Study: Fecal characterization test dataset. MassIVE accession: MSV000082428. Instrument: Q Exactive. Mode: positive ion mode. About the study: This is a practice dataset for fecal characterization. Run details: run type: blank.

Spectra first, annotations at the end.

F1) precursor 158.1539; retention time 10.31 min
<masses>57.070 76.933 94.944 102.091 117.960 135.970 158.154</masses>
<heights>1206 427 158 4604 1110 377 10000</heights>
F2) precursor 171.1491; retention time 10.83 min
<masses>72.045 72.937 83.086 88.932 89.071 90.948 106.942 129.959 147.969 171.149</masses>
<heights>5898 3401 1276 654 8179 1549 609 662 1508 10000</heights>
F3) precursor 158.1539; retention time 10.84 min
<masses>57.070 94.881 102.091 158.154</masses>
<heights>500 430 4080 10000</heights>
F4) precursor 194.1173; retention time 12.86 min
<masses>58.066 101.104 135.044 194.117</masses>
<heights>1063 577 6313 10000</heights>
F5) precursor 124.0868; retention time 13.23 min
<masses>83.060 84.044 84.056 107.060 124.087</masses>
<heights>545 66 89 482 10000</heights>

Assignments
F1 (158.1539): Likely formula C9H19NO ([M+H]+, ion C9H20NO+).
Peak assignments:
  158.154 C9H20NO+ precursor
  102.091 C5H12NO+
  57.070 C4H9+
F2 (171.1491): Likely formula C9H18N2O ([M+H]+, ion C9H19N2O+).
Peak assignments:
  171.149 C9H19N2O+ precursor
  89.071 C3H9N2O+
  83.086 C6H11+
  72.045 C3H6NO+
Possible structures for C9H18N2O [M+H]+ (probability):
  3-Cyclohexyl-1,1-dimethylurea, CN(C)C(=O)NC1CCCCC1 0.29
  not listed 0.71
F3 (158.1539): Likely formula C9H19NO ([M+H]+, ion C9H20NO+).
Peak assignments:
  158.154 C9H20NO+ precursor
  102.091 C5H12NO+
  57.070 C4H9+
Possible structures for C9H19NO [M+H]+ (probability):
  N-tert-butyl-2,2-dimethylpropanamide, CC(C)(C)NC(=O)C(C)(C)C 0.09
  1-(tert-butylamino)pentan-2-one, CCCC(=O)CNC(C)(C)C 0.05
  3-(tert-butylamino)pentan-2-one, CCC(NC(C)(C)C)C(C)=O 0.04
  not listed 0.82
F4 (194.1173): Likely formula C11H15NO2 ([M+H]+, ion C11H16NO2+).
Peak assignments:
  194.117 C11H16NO2+ precursor
  135.044 C8H7O2+
  58.066 C3H8N+
Possible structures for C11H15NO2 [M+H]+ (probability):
  1,3-Benzodioxolylbutanamine, CCC(N)Cc1ccc2c(c1)OCO2 0.12
  CNC(C)Cc1cccc(C(=O)O)c1 (in silico) 0.07
  4-[[ethyl(methyl)amino]methyl]benzoic acid, CCN(C)Cc1ccc(C(=O)O)cc1 0.03
  not listed 0.78
F5 (124.0868): The ion is C6H10N3+.
Peak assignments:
  124.087 C6H10N3+ precursor
  107.060 C6H7N2+
  84.056 C3H6N3+
  83.060 C4H7N2+
